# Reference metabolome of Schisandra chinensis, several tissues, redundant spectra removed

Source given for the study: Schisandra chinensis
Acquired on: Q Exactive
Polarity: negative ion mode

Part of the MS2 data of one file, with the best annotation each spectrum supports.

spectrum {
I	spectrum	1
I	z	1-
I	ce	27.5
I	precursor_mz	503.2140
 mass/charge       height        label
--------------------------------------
      59.014          100    C2H3O2-
      89.025           60    C3H5O3-
      71.014           41    C3H3O2-
     131.035           39    C5H7O4-
     101.025           28    C4H5O3-
     119.035           19    C4H7O4-
     311.150           18  C16H23O6-
     113.025           18    C5H5O3-
     179.056           18   C6H11O6-
     149.045           12    C5H9O5-
     443.193           10 C21H31O10-
     191.056            8   C7H11O6-
      85.030            8    C4H5O2-
     161.046            7    C6H9O5-
     143.035            5    C6H7O4-
      61.988            4
      72.993            4
      58.006            3
      87.009            3
     125.025            3
      95.014            2
      73.030            2
}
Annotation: Composition C23H35O12-; not identified further. Estimated probability 1.00.

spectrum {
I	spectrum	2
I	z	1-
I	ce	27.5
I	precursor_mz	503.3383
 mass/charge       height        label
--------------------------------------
     503.338          100 C30H47O6- (precursor)
      89.025           34    C3H5O3-
     413.306           25  C27H41O3-
      71.014           20    C3H3O2-
     457.332            5  C29H45O4-
      87.009            5    C3H3O3-
     414.309            3
     279.232            1
      90.028            1
}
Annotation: Composition C30H47O6-; not identified further. Estimated probability 0.99.

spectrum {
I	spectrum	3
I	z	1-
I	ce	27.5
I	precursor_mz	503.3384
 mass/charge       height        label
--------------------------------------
     503.338          100 C30H47O6- (precursor)
     383.297            9  C26H39O2-
     485.327            6  C30H45O5-
      57.034            5     C3H5O-
     441.336            5
     459.349            4  C29H47O4-
     401.306            3  C26H41O3-
     423.326            3
     409.275            2  C27H37O3-
     324.743            2
     406.851            2
     486.332            2
     261.053            2
     277.077            2
     253.160            1   C18H21O-
     318.172            1
}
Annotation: Composition C30H47O6-; not identified further. Estimated probability 0.98.

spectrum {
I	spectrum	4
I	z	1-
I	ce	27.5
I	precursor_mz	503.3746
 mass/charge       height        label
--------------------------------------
     503.375          100 C31H51O5- (precursor)
     485.364           20  C31H49O4-
     467.354            4  C31H47O3-
     401.342            2
     459.385            2  C30H51O3-
     486.367            2
      57.034            2     C3H5O-
     427.323            1  C28H43O3-
     445.333            1  C28H45O4-
      59.014            1    C2H3O2-
      80.949            1
     401.298            1
     436.505            1
}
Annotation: Likely formula C31H52O5 ([M-H]-, ion C31H51O5-). Estimated probability 0.99.

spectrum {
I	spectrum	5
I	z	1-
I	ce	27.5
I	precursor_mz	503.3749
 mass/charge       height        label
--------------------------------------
     503.375          100 C31H51O5- (precursor)
     485.364           20  C31H49O4-
     467.354            4  C31H47O3-
     459.386            4  C30H51O3-
     486.368            3
     401.344            2  C27H45O2-
      57.034            1     C3H5O-
     445.334            1  C28H45O4-
     425.343            1
      71.014            1
     286.742            1
     301.037            1
     377.332            1
     416.000            1
     427.323            1
     463.533            1
}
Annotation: Likely formula C31H52O5 ([M-H]-, ion C31H51O5-). Estimated probability 0.98.

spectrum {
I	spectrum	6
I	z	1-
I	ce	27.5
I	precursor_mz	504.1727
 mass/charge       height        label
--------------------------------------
      61.988          100
     441.176           44
      59.014           20    C2H3O2-
     101.025           15    C4H5O3-
      71.014           14    C3H3O2-
      89.024           13    C3H5O3-
     373.223            7
     161.045            6    C6H9O5-
     330.133            6
     113.025            5    C5H5O3-
      73.029            4
     131.035            3
      85.030            3
     442.179            3
     331.140            3
     119.035            2
      57.034            2
      58.006            2
     283.154            2
     143.035            2
     325.108            2
     497.472            2
}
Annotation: Precursor ion composition C21H30NO13-; no structure assigned.

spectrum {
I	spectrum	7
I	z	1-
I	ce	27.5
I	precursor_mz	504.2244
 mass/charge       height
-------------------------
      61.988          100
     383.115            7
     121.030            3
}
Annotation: Formula only (level 4): ion C25H29F3N5O3-; adduct uncertain.

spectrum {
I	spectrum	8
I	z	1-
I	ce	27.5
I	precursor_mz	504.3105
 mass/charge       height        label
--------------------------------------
     279.233          100  C18H31O2-
      78.959            7       O3P-
     280.237            7
     504.306            4 C25H47NO7P- (precursor)
     242.080            3
}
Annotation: Likely formula C25H48NO7P ([M-H]-, ion C25H47NO7P-). Likely class: Glycerophospholipids. Estimated probability 0.99.
Chance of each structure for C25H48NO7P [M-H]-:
- CCCCCC=CCC=CCCCCCCCC(=O)OCC(O)COP(=O)(O)OCCN(C)C (in silico): 0.13
- CCCCCC=CCC=CCCCCCCCC(=O)OC(CO)COP(=O)(O)OCCN(C)C: 0.13
- something else: 0.74
